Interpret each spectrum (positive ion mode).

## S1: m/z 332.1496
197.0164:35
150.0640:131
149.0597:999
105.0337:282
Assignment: C18H18O5, seen as [M+NH4]+; assigned to Diethylene glycol dibenzoate, O=C(OCCOCCOC(=O)c1ccccc1)c1ccccc1. tR 5.6 min.
Structure candidates for C18H18O5 [M+NH4]+, most likely first: Diethylene glycol dibenzoate, O=C(OCCOCCOC(=O)c1ccccc1)c1ccccc1, p=0.97; not listed, p=0.03
Annotated peaks: 149.0597: C9H9O2+ (piece *CCOC(=O)c1ccccc1); 105.0337: C7H5O+ benzoyl

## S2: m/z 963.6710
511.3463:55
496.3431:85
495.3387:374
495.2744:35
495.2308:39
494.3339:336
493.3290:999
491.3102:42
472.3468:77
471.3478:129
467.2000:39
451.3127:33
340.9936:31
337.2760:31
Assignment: Composition C60H92NaO8+; not identified further. Class: Prenol lipids. tR 6.2 min.
Annotated peaks: 491.3102: C30H44NaO4+

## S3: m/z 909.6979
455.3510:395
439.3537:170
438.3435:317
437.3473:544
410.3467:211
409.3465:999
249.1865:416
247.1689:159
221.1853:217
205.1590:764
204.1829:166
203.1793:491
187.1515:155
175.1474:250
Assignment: Composition C60H93O6+; not identified further. tR 7.6 min.
Structure candidates for C30H46O3 [2M+H]+, most likely first: oleanonic acid, CC1(C)CCC2(C(=O)O)CCC3(C)C(=CCC4C5(C)CCC(=O)C(C)(C)C5CCC43C)C2C1, p=0.30; Ursonic acid, CC1CCC2(C(=O)O)CCC3(C)C(=CCC4C5(C)CCC(=O)C(C)(C)C5CCC43C)C2C1C, p=0.20; CC1CCC2(C(=O)O)CCC3(C)C(=CCC4C5(C)CC(=O)CC(C)(C)C5CCC43C)C2C1C, p=0.03; not listed, p=0.47
Annotated peaks: 455.3510: C30H47O3+; 409.3465: C29H45O+; 249.1865: C16H25O2+; 247.1689: C16H23O2+; 205.1590: C14H21O+; 203.1793: C15H23+; 175.1474: C13H19+

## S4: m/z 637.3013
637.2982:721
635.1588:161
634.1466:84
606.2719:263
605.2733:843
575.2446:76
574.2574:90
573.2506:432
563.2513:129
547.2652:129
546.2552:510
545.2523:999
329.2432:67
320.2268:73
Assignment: C37H41N4O6+; most likely C37H40N4O6 as [M+H]+. No structure assigned. tR 8.3 min.
Structure candidates for C37H40N4O6 [M+H]+, most likely first: C=Cc1c(C)c2cc3[nH]c(cc4nc(c(CC(=O)OC)c5nc(cc1[nH]2)C(C)=C5C(=O)OC)C(CCC(=O)OC)C4C)c(C)c3C=C, p=0.33; C=Cc1cc2cc3[nH]c(cc4nc(cc5nc(cc1[nH]2)C(C)=C5CCC(=O)OC)C(CCC(=O)OC)=C4C)c(C)c3CCC(=O)OC, p=0.03; not listed, p=0.64
Annotated peaks: 637.2982: precursor; 605.2733: C36H37N4O5+ loss of CH4O; 573.2506: C35H33N4O4+ loss of C2H8O2; 563.2513: C35H35N2O5+ loss of C2H6N2O; 546.2552: C31H36N3O6+ loss of C6H5N; 545.2523: C34H33N4O3+ loss of C3H8O3

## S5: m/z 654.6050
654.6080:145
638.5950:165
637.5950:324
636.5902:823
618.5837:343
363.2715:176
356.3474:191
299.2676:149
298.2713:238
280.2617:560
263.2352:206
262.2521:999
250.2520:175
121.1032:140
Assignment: C40H80NO5+; most likely C40H79NO5 as [M+H]+. No structure assigned. tR 10.8 min.
Annotated peaks: 654.6080: precursor; 636.5902: C40H78NO4+ loss of H2O; 618.5837: C40H76NO3+ loss of 2 H2O; 298.2713: C18H36NO2+; 280.2617: C18H34NO+; 263.2352: C18H31O+; 262.2521: C18H32N+; 250.2520: C17H32N+

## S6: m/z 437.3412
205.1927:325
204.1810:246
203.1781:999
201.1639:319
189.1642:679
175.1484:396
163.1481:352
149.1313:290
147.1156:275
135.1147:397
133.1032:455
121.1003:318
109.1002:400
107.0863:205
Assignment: Composition C30H45O2+; not identified further. tR 7.6 min.
Annotated peaks: 203.1781: C15H23+; 201.1639: C15H21+; 189.1642: C14H21+; 175.1484: C13H19+; 163.1481: C12H19+; 149.1313: C11H17+; 147.1156: C11H15+; 121.1003: C9H13+; 109.1002: C8H13+; 107.0863: C8H11+

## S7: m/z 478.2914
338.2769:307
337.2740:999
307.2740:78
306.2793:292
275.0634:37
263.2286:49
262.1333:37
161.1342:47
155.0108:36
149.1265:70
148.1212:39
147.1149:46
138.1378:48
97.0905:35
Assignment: LPE 18:2, C23H44NO7P, [M+H]+; lysophosphatidylethanolamine by its class-specific fragments. tR 5.8 min.
Annotated peaks: 337.2740: C21H37O3+ loss of C2H8NO4P; 306.2793: C20H36NO+ loss of C3H9O6P

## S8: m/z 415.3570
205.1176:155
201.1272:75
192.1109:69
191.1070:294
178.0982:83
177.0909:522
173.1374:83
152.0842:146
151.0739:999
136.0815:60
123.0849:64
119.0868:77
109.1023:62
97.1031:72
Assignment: Composition C28H47O2+; not identified further. tR 8.9 min.
Structure candidates for C28H46O2 [M+H]+, most likely first: CC(C)=CCCC(C)CCCC(C)CCCC1(C)CCc2cc(O)c(C)c(C)c2O1, p=0.14; CC(C)=CCCC(C)CCCC(C)CCCC1(C)CCc2c(C)c(O)cc(C)c2O1, p=0.07; not listed, p=0.79
Annotated peaks: 201.1272: C14H17O+; 191.1070: C12H15O2+; 177.0909: C11H13O2+; 151.0739: C9H11O2+; 119.0868: C9H11+; 109.1023: C8H13+

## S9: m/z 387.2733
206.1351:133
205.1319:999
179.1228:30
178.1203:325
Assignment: Composition C20H36N4NaO2+; not identified further. tR 3.5 min.
Annotated peaks: 178.1203: C9H17NNaO+

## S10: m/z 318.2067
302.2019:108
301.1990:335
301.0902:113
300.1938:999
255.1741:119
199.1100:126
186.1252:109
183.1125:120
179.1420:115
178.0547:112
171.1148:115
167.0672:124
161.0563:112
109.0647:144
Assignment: Composition C19H28NO3+; not identified further. tR 3.4 min.
Annotated peaks: 300.1938: C19H26NO2+ loss of H2O; 255.1741: C18H23O+ loss of CH5NO2; 199.1100: C14H15O+ loss of C5H13NO2; 179.1420: C12H19O+ loss of C7H9NO2; 109.0647: C7H9O+

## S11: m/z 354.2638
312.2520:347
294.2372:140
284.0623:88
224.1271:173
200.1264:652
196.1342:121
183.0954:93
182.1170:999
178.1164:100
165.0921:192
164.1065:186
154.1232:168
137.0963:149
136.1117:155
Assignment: Composition C20H36NO4+; not identified further. tR 6.1 min.
Annotated peaks: 312.2520: C18H34NO3+ loss of C2H2O; 224.1271: C12H18NO3+ loss of C8H18O; 200.1264: C10H18NO3+ loss of C10H18O; 196.1342: C11H18NO2+ loss of C9H18O2; 182.1170: C10H16NO2+ loss of C10H20O2; 165.0921: C10H13O2+ loss of C10H23NO2; 164.1065: C10H14NO+ loss of C10H22O3; 154.1232: C9H16NO+; 137.0963: C9H13O+; 136.1117: C9H14N+

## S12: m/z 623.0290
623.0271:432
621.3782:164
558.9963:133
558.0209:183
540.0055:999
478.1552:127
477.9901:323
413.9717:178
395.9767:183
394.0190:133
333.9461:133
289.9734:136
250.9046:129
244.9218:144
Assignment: No annotation. tR 11.9 min.

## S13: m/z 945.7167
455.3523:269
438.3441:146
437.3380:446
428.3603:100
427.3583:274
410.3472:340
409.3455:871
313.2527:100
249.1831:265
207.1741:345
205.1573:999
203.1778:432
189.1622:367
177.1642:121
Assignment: Composition C60H97O8+; not identified further. Class: Prenol lipids. tR 6.3 min.
Structure candidates for C30H48O4 [2M+H]+, most likely first: Maslinic acid, CC1(C)CCC2(C(=O)O)CCC3(C)C(=CCC4C5(C)CC(O)C(O)C(C)(C)C5CCC43C)C2C1, p=0.30; Corosolic acid, CC1CCC2(C(=O)O)CCC3(C)C(=CCC4C5(C)CC(O)C(O)C(C)(C)C5CCC43C)C2C1C, p=0.24; not listed, p=0.46
Annotated peaks: 455.3523: C30H47O3+; 437.3380: C30H45O2+; 427.3583: C29H47O2+; 409.3455: C29H45O+; 313.2527: C22H33O+; 249.1831: C16H25O2+; 207.1741: C14H23O+; 205.1573: C14H21O+; 203.1778: C15H23+; 189.1622: C14H21+; 177.1642: C13H21+

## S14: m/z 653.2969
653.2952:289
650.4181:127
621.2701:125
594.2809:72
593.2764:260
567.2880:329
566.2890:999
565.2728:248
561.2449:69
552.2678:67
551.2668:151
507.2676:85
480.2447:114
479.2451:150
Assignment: C37H41N4O7+; most likely C37H40N4O7 as [M+H]+. No structure assigned. Class: Tetrapyrroles and derivatives. tR 8.2 min.
Structure candidates for C37H40N4O7 [M+H]+, most likely first: C=Cc1c(C)c2cc3nc(c4c5nc(cc6[nH]c(cc1[nH]2)c(C)c6CC)C(C)=C5C(=O)OC4(OC)C(=O)OC)C(CCC(=O)OC)C3C, p=0.15; C=Cc1c(C)c2cc3nc(c(C(=O)C(=O)OC)c4nc(cc5[nH]c(cc1[nH]2)c(C)c5CC)C(C)=C4C(=O)OC)C(CCC(=O)OC)C3C (in silico), p=0.05; not listed, p=0.80
Annotated peaks: 653.2952: precursor; 621.2701: C36H37N4O6+ loss of CH4O; 593.2764: C35H37N4O5+ loss of C2H4O2; 567.2880: C35H39N2O5+ loss of C2H2N2O2; 565.2728: C35H37N2O5+ loss of C2H4N2O2; 551.2668: C33H35N4O4+ loss of C4H6O3; 480.2447: C34H30N3+ loss of C3H11NO7

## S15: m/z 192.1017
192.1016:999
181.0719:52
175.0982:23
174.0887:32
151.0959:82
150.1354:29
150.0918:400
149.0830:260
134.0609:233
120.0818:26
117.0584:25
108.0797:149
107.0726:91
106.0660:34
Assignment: Composition C11H14NO2+; not identified further. tR 2.4 min.
Annotated peaks: 192.1016: precursor; 150.0918: C9H12NO+ loss of C2H2O; 134.0609: C8H8NO+ loss of C3H6O; 120.0818: C8H10N+ loss of C3H4O2; 108.0797: C7H10N+ loss of C4H4O2; 106.0660: C7H8N+ loss of C4H6O2

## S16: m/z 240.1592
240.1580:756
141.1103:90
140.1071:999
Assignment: C13H22NO3+; most likely C13H21NO3 as [M+H]+. No structure assigned. tR 2.8 min.
Annotated peaks: 240.1580: precursor; 140.1071: C8H14NO+ loss of C5H8O2

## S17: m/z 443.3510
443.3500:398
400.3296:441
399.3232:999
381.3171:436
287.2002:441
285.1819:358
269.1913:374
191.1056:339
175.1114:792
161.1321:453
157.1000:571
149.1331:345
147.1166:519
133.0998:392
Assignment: Composition C29H47O3+; not identified further. Class: Steroids and steroid derivatives. tR 5.7 min.
Annotated peaks: 443.3500: precursor; 399.3232: C27H43O2+ loss of C2H4O; 381.3171: C27H41O+ loss of C2H6O2; 287.2002: C19H27O2+ loss of C10H20O; 269.1913: C19H25O+ loss of C10H22O2; 191.1056: C12H15O2+; 175.1114: C12H15O+; 161.1321: C12H17+; 157.1000: C12H13+; 149.1331: C11H17+; 147.1166: C11H15+; 133.0998: C10H13+

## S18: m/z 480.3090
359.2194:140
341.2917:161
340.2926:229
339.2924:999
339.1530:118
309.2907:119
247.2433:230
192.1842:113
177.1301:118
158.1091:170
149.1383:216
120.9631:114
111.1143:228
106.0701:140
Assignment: Lipid: LPE 18:1 (C23H46NO7P, [M+H]+). tR 6.0 min.
Annotated peaks: 359.2194: C15H36O7P+ loss of C8H11N; 247.2433: C18H31+

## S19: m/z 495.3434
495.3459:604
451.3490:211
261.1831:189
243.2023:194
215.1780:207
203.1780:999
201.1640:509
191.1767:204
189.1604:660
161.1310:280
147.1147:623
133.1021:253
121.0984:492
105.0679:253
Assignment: C30H48NaO4+; most likely C30H48O4 as [M+Na]+. No structure assigned. tR 6.2 min.
Structure candidates for C30H48O4 [M+Na]+, most likely first: Maslinic acid, CC1(C)CCC2(C(=O)O)CCC3(C)C(=CCC4C5(C)CC(O)C(O)C(C)(C)C5CCC43C)C2C1, p=0.10; Hederagenin, CC1(C)CCC2(C(=O)O)CCC3(C)C(=CCC4C5(C)CCC(O)C(C)(CO)C5CCC43C)C2C1, p=0.07; Corosolic acid, CC1CCC2(C(=O)O)CCC3(C)C(=CCC4C5(C)CC(O)C(O)C(C)(C)C5CCC43C)C2C1C, p=0.04; mesembryanthemoidigenic acid, CC1(CO)CCC2(C(=O)O)CCC3(C)C(=CCC4C5(C)CCC(O)C(C)(C)C5CCC43C)C2C1, p=0.04; not listed, p=0.75
Annotated peaks: 495.3459: precursor; 201.1640: C15H21+; 133.1021: C10H13+

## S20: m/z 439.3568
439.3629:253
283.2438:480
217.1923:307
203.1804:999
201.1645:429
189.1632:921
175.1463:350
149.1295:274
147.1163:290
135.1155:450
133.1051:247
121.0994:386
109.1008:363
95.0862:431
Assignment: Composition C30H47O2+; not identified further. tR 7.1 min.
Annotated peaks: 283.2438: C21H31+ loss of C9H16O2; 203.1804: C15H23+; 201.1645: C15H21+; 189.1632: C14H21+; 147.1163: C11H15+; 135.1155: C10H15+; 109.1008: C8H13+; 95.0862: C7H11+

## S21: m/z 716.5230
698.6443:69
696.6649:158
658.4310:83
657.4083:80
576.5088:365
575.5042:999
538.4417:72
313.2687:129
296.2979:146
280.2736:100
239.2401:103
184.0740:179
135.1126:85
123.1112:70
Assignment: Composition C39H75NO8P+; not identified further. Class: Glycerophospholipids. tR 7.8 min.
Annotated peaks: 575.5042: C37H67O4+ loss of C2H8NO4P

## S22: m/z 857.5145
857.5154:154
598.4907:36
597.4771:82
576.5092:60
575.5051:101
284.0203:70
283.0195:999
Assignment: C43H79NaO13P+; most likely C43H79O13P as [M+Na]+. No structure assigned. tR 12.2 min.

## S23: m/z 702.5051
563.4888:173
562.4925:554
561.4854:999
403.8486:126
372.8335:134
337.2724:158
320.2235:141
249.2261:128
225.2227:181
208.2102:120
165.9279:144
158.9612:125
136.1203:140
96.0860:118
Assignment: phosphatidylethanolamine; PE 33:2; C38H72NO8P; [M+H]+. Only the total of carbons and double bonds is known. tR 12.2 min.
Annotated peaks: 562.4925: C32H69NO4P+ loss of C6H4O4; 561.4854: C36H65O4+ loss of C2H8NO4P; 337.2724: C21H37O3+; 320.2235: C19H30NO3+; 225.2227: C15H29O+

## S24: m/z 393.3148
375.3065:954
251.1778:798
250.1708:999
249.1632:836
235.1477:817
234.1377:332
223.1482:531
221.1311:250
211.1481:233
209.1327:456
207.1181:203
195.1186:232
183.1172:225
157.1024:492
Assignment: Tentative composition C28H41O+. tR 8.0 min.
Annotated peaks: 375.3065: C28H39+ loss of H2O; 251.1778: C19H23+ loss of C9H18O; 249.1632: C19H21+ loss of C9H20O; 235.1477: C18H19+ loss of C10H22O; 223.1482: C17H19+ loss of C11H22O; 221.1311: C17H17+ loss of C11H24O; 211.1481: C16H19+ loss of C12H22O; 209.1327: C16H17+ loss of C12H24O; 207.1181: C16H15+ loss of C12H26O; 183.1172: C14H15+; 157.1024: C12H13+

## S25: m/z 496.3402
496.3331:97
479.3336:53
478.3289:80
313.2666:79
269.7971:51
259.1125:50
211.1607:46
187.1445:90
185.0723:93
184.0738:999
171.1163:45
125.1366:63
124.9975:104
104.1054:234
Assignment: [M+H]+ of LPC 16:0, C24H50NO7P (rule-based lipid annotation). tR 6.0 min.
Annotated peaks: 478.3289: C24H49NO6P+ loss of H2O; 184.0738: C5H15NO4P+; 171.1163: C13H15+

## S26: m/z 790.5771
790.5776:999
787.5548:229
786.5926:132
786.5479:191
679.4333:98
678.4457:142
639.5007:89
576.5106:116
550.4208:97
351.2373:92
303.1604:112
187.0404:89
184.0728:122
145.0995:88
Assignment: Lipid: PC O-38:7 (C46H80NO7P, [M+H]+). tR 10.1 min.
Annotated peaks: 790.5776: precursor; 678.4457: C38H65NO7P+ loss of C8H16; 303.1604: C18H23O4+; 187.0404: C11H7O3+; 184.0728: C5H15NO4P+

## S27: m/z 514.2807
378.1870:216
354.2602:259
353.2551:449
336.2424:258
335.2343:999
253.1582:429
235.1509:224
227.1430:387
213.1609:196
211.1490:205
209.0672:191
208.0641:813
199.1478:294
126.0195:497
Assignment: Composition C26H44NO7S+; not identified further. tR 3.9 min.
Annotated peaks: 353.2551: C17H37O7+ loss of C9H7NS; 335.2343: C24H31O+ loss of C2H13NO6S; 253.1582: C18H21O+; 235.1509: C15H23S+; 227.1430: C16H19O+; 211.1490: C16H19+; 208.0641: C7H14NO4S+; 199.1478: C15H19+; 126.0195: C5H4NO3+

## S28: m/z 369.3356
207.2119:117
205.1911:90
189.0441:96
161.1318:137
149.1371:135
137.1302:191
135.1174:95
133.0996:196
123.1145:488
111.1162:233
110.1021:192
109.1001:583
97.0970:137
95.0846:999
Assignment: Composition C23H45O3+; not identified further. Class: Fatty Acyls. tR 7.4 min.
Annotated peaks: 207.2119: C15H27+ loss of C8H18O3; 161.1318: C12H17+; 135.1174: C10H15+; 111.1162: C8H15+; 109.1001: C8H13+; 95.0846: C7H11+

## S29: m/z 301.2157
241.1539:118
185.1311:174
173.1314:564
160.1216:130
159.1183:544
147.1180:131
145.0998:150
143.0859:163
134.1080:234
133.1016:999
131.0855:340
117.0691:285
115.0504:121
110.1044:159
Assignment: Composition C20H29O2+; not identified further. tR 6.7 min.
Annotated peaks: 185.1311: C14H17+ loss of C6H12O2; 173.1314: C13H17+ loss of C7H12O2; 147.1180: C11H15+ loss of C9H14O2; 145.0998: C11H13+ loss of C9H16O2; 143.0859: C11H11+ loss of C9H18O2; 133.1016: C10H13+ loss of C10H16O2; 131.0855: C10H11+ loss of C10H18O2; 117.0691: C9H9+ loss of C11H20O2

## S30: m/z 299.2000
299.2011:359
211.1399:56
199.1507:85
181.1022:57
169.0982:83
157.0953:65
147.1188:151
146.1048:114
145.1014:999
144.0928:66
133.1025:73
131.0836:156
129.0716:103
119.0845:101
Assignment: Composition C20H27O2+; not identified further. tR 5.1 min.
Annotated peaks: 299.2011: precursor; 181.1022: C14H13+ loss of C6H14O2; 145.1014: C11H13+ loss of C9H14O2; 119.0845: C9H11+ loss of C11H16O2

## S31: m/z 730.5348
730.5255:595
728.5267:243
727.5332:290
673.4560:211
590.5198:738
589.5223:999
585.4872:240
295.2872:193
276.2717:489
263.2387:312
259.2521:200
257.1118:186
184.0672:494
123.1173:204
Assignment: [M+H]+ of PE 35:2, C40H76NO8P (rule-based lipid annotation). tR 8.9 min.
Annotated peaks: 589.5223: C38H69O4+ loss of C2H8NO4P; 585.4872: C38H65O4+ loss of C2H12NO4P; 263.2387: C18H31O+; 123.1173: C9H15+

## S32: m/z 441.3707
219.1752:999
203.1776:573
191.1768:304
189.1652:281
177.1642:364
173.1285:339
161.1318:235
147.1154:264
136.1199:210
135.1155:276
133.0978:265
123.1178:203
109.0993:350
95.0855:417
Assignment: Composition C30H49O2+; not identified further. tR 7.8 min.
Annotated peaks: 219.1752: C15H23O+; 203.1776: C15H23+; 189.1652: C14H21+; 177.1642: C13H21+; 161.1318: C12H17+; 147.1154: C11H15+; 135.1155: C10H15+; 123.1178: C9H15+; 95.0855: C7H11+

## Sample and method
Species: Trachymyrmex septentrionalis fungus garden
MS platform: maXis
Sample metadata: method: reverse phase C18, ESI positive, maXis Q-TOF; extract: dichloromethane-methanol 2:1; latitude and longitude as deposited: 34.41 N, 78.98 W; material: fungus garden
Project: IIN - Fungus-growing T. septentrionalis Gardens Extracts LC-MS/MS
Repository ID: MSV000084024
